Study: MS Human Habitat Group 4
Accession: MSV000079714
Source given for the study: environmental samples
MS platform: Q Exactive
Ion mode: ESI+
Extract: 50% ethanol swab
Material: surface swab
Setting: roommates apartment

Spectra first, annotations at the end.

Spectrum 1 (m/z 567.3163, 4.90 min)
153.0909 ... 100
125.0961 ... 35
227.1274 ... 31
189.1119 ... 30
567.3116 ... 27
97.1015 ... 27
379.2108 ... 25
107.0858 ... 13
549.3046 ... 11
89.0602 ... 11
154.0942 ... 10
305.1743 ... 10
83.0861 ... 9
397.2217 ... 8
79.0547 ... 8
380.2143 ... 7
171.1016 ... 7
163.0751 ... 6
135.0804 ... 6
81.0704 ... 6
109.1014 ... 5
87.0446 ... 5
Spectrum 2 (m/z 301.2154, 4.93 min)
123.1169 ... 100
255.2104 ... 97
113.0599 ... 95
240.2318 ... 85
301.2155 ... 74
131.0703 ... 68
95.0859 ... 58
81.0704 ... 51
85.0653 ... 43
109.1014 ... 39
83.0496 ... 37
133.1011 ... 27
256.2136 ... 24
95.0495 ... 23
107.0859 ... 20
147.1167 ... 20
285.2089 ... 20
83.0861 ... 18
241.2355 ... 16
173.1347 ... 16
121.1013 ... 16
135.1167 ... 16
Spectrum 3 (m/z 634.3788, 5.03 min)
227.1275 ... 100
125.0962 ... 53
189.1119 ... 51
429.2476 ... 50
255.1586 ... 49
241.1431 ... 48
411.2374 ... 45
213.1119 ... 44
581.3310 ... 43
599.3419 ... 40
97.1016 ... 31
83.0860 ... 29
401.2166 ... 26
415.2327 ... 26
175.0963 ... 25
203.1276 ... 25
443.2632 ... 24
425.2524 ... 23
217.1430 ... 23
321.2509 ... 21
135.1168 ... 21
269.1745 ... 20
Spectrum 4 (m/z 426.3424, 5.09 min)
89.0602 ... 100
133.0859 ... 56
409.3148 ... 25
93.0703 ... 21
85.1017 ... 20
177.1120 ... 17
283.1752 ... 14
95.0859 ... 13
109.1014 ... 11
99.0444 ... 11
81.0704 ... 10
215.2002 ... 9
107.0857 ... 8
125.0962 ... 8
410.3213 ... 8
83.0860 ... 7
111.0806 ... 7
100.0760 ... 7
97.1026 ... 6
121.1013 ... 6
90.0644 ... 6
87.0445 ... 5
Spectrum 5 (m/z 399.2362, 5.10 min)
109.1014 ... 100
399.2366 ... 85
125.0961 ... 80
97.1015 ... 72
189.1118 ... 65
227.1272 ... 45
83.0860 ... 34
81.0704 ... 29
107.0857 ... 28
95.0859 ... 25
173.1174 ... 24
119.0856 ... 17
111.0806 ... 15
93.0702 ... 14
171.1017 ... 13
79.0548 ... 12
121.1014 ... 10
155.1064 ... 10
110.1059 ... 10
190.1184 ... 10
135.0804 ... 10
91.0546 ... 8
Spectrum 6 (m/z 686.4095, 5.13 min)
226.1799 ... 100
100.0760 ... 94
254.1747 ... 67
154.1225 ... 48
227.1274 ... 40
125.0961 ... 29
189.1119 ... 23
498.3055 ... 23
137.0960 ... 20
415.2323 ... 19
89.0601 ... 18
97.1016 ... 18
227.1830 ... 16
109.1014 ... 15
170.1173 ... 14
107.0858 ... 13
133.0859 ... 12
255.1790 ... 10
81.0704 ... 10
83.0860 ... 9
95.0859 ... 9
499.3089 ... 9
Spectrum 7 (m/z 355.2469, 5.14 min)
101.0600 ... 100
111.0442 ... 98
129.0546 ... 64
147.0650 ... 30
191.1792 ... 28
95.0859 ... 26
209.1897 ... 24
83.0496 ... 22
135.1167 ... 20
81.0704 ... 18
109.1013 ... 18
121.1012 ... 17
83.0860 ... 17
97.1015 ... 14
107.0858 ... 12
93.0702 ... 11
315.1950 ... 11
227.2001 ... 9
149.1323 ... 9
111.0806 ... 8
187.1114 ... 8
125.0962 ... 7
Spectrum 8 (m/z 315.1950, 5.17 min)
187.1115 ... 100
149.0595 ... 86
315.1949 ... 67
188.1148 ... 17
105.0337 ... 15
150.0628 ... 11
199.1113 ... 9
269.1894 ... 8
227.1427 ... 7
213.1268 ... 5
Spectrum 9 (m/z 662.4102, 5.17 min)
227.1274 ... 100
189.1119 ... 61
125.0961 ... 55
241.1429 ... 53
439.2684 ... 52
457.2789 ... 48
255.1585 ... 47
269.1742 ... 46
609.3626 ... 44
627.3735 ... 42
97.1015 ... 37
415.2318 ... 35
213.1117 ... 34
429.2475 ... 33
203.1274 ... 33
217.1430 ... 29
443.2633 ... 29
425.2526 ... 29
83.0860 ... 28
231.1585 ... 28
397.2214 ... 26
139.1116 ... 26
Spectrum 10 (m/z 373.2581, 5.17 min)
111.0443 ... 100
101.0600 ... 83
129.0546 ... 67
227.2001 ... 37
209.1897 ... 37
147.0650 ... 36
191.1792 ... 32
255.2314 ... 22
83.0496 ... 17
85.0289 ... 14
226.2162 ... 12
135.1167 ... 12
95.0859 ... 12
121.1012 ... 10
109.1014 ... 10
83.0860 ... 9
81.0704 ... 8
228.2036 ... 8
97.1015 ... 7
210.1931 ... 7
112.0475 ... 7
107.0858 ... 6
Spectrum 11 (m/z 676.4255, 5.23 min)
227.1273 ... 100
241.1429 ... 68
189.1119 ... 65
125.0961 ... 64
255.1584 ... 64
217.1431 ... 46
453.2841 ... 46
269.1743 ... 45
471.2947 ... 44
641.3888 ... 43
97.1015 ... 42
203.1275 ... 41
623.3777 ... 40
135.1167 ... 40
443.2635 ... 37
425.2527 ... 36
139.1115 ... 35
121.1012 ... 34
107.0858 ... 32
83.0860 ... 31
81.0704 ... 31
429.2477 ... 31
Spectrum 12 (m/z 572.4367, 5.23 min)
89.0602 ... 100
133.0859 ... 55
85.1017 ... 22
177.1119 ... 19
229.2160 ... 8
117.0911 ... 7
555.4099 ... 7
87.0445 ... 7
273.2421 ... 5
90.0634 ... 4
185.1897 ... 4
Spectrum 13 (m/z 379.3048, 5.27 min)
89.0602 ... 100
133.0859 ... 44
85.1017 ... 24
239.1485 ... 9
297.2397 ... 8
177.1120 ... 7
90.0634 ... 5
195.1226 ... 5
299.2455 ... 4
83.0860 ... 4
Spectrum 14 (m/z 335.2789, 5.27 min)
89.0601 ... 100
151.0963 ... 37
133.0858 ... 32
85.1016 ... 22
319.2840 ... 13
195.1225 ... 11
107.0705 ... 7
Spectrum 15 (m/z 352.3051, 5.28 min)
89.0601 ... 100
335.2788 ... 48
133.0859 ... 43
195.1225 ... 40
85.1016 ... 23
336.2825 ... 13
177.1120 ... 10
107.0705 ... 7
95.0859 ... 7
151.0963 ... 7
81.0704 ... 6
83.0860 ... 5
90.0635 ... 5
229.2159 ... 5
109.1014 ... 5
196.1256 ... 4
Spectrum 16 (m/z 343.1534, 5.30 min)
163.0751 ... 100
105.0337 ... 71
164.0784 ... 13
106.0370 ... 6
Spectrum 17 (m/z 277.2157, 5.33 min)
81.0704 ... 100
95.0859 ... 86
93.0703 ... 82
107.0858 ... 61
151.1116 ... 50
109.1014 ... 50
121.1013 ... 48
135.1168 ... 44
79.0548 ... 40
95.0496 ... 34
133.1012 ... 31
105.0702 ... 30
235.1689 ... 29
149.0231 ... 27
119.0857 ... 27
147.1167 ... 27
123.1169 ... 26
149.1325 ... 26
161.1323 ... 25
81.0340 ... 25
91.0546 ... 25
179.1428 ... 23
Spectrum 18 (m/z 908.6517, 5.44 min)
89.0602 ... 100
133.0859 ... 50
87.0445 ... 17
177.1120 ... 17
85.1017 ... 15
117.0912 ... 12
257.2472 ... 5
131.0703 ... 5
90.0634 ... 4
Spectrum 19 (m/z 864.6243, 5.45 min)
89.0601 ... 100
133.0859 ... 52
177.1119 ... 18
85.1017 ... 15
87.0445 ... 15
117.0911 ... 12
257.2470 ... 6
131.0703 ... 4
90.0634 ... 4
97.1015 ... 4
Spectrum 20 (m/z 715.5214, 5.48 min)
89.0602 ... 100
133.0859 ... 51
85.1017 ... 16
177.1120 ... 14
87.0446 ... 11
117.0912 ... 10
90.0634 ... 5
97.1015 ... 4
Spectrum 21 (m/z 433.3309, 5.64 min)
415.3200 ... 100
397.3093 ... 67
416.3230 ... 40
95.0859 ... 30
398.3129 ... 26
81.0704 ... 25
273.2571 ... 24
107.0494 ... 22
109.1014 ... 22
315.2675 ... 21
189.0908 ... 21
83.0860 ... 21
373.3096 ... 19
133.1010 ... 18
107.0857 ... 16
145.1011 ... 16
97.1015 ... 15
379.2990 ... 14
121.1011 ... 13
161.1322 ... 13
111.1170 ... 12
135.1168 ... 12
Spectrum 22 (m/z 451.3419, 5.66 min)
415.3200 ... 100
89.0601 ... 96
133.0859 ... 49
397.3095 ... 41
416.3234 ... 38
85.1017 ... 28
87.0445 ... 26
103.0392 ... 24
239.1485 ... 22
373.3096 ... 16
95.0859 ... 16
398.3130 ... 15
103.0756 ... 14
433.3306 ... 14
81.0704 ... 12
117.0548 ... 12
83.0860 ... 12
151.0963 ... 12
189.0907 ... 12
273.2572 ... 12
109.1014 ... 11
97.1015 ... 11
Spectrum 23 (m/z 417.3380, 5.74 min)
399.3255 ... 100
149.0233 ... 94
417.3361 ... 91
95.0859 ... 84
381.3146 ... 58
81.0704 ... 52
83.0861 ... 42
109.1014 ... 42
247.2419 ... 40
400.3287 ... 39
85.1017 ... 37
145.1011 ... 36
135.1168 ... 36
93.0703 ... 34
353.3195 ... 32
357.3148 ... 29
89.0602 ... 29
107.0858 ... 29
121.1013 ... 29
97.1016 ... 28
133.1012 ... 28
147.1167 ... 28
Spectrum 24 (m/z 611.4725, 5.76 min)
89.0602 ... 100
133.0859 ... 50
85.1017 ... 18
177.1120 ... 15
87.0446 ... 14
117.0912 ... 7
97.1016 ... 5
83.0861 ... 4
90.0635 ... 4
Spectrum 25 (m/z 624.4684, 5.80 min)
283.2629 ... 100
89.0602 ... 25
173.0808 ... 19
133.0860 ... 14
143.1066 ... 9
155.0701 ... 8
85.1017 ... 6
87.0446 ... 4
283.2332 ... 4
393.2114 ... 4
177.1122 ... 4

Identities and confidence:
1 (567.3163): Best ion formula, uncertain: C30H47O10+. This ion alone may not settle the call.
2 (301.2154): The ion is C20H29O2+.
Ranked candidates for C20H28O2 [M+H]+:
  Grandiflorenic acid, C=C1CC23CCC4C(C)(C(=O)O)CCCC4(C)C2=CCC1C3: 0.12
  dehydroabietic acid, CC(C)c1ccc2c(c1)CCC1C(C)(C(=O)O)CCCC21C: 0.05
  something else: 0.83
3 (634.3788): The ion is C31H56NO12+.
4 (426.3424): Assigned ions: 409.3148 C21H45O7+, 93.0703 C7H9+, 89.0602 C4H9O2+, 85.1017 C6H13+. Ion C21H48NO7+, likely [M+NH4]+ of C21H44O7; structure open. Class: Organooxygen compounds.
Ranked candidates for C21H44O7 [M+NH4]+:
  CCCCCCCCCOCCOCCOCCOCCOCCOCCO: 0.49
  something else: 0.51
5 (399.2362): Fragments: 189.1118 C9H17O4+, 109.1014 C8H13+, 97.1015 C7H13+. The ion is C21H35O7+. May be an in-source fragment.
6 (686.4095): The ion is C35H60NO12+. This ion alone may not settle the call.
7 (355.2469): Fragment formulas: 129.0546 C6H9O3+, 111.0442 C6H7O2+, 101.0600 C5H9O2+. The ion is C20H35O5+.
8 (315.1950): Main product ions: 199.1113 C14H15O+, 187.1115 C13H15O+. Tentative: 1,4a-dimethyl-9-oxo-7-propan-2-yl-3,4,10,10a-tetrahydro-2H-phenanthrene-1-carboxylic acid (C20H26O3, [M+H]+), CC(C)c1ccc2c(c1)C(=O)CC1C(C)(C(=O)O)CCCC21C, or a close isomer.
9 (662.4102): The ion is C33H60NO12+. This ion alone may not settle the call.
10 (373.2581): Main product ions: 227.2001 C14H27O2+, 129.0546 C6H9O3+, 111.0443 C6H7O2+, 101.0600 C5H9O2+. Ion C20H37O6+, likely [M+H]+ of C20H36O6; structure open.
11 (676.4255): Peaks explained: 241.1429 C13H21O4+, 227.1273 C12H19O4+, 189.1119 C9H17O4+. Ion C34H62NO12+, likely [M+NH4]+ of C34H58O12; structure open.
12 (572.4367): Level 3: related to the [M+NH4]+ ion of Polidocanol, CCCCCCCCCCCCOCCOCCOCCOCCOCCOCCOCCOCCOCCO, with -C2H4 (-28.0313 Da). So [M+NH4]+ of C28H58O10. Suggests C2H4 fewer (chain two carbons shorter). The link is tentative.
13 (379.3048): Fragments: 239.1485 C10H23O6+, 195.1226 C8H19O5+, 177.1120 C8H17O4+, 89.0602 C4H9O2+, 85.1017 C6H13+, 83.0860 C6H11+. The ion is C20H43O6+.
14 (335.2789): Fragment formulas: 151.0963 C6H15O4+, 85.1016 C6H13+. Ion C18H39O5+, likely [M+H]+ of C18H38O5; structure open.
Ranked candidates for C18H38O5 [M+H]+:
  2-[2-[2-(2-decoxyethoxy)ethoxy]ethoxy]ethanol, CCCCCCCCCCOCCOCCOCCOCCO: 0.44
  2-[2-[2-[2-(8-methylnonoxy)ethoxy]ethoxy]ethoxy]ethanol, CC(C)CCCCCCCOCCOCCOCCOCCO: 0.04
  2-[2-[2-[2-(3-methylnonoxy)ethoxy]ethoxy]ethoxy]ethanol, CCCCCCC(C)CCOCCOCCOCCOCCO: 0.03
  something else: 0.49
15 (352.3051): Main product ions: 335.2788 C18H39O5+, 195.1225 C8H19O5+. Ion C18H42NO5+, likely [M+NH4]+ of C18H38O5; structure open.
Ranked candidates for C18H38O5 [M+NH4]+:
  2-[2-[2-(2-decoxyethoxy)ethoxy]ethoxy]ethanol, CCCCCCCCCCOCCOCCOCCOCCO: 0.37
  2-[2-[2-[2-(8-methylnonoxy)ethoxy]ethoxy]ethoxy]ethanol, CC(C)CCCCCCCOCCOCCOCCOCCO: 0.05
  something else: 0.58
16 (343.1534): The ion is C20H23O5+. Class: Benzene and substituted derivatives.
17 (277.2157): Main product ions: 151.1116 C10H15O+, 109.1014 C8H13+, 107.0858 C8H11+, 95.0859 C7H11+, 93.0703 C7H9+, 81.0704 C6H9+. [M+H]+ of C18H28O2. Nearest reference: FA 18:4; the fit is partial.
18 (908.6517): Ion C44H94NO17+, likely [M+NH4]+ of C44H90O17; structure open. Class: Organooxygen compounds.
Ranked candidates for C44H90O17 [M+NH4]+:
  CCCCCCCCCCCCOCCOCCOCCOCCOCCOCCOCCOCCOCCOCCOCCOCCOCCOCCOCCOCCO: 0.30
  something else: 0.70
19 (864.6243): Assigned ions: 257.2470 C16H33O2+, 177.1119 C8H17O4+, 117.0911 C6H13O2+, 89.0601 C4H9O2+, 87.0445 C4H7O2+, 85.1017 C6H13+. Ion C42H90NO16+, likely [M+NH4]+ of C42H86O16; structure open.
Ranked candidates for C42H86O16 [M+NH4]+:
  CCCCCCCCCCCCOCCOCCOCCOCCOCCOCCOCCOCCOCCOCCOCCOCCOCCOCCOCCO: 0.30
  something else: 0.70
20 (715.5214): The ion is C36H75O13+. Class: Organooxygen compounds.
21 (433.3309): The ion is C27H45O4+.
22 (451.3419): The ion is C27H47O5+.
23 (417.3380): The ion is C27H45O3+.
24 (611.4725): The ion is C32H67O10+. This ion alone may not settle the call.
25 (624.4684): Fragments: 283.2629 C18H35O2+, 173.0808 C8H13O4+, 143.1066 C8H15O2+, 89.0602 C4H9O2+. Ion C32H66NO10+, likely [M+NH4]+ of C32H62O10; structure open.
Ranked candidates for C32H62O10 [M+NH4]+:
  CCCCCCCCCCCCCCCC(=O)OCCOCCOCCOCCOCCOCCOCCC(=O)OC: 0.07
  CCCCCCCCCCCCCCCC(=O)OCCOCCOCCOCCOCCOCCOCCOC(C)=O: 0.05
  something else: 0.88
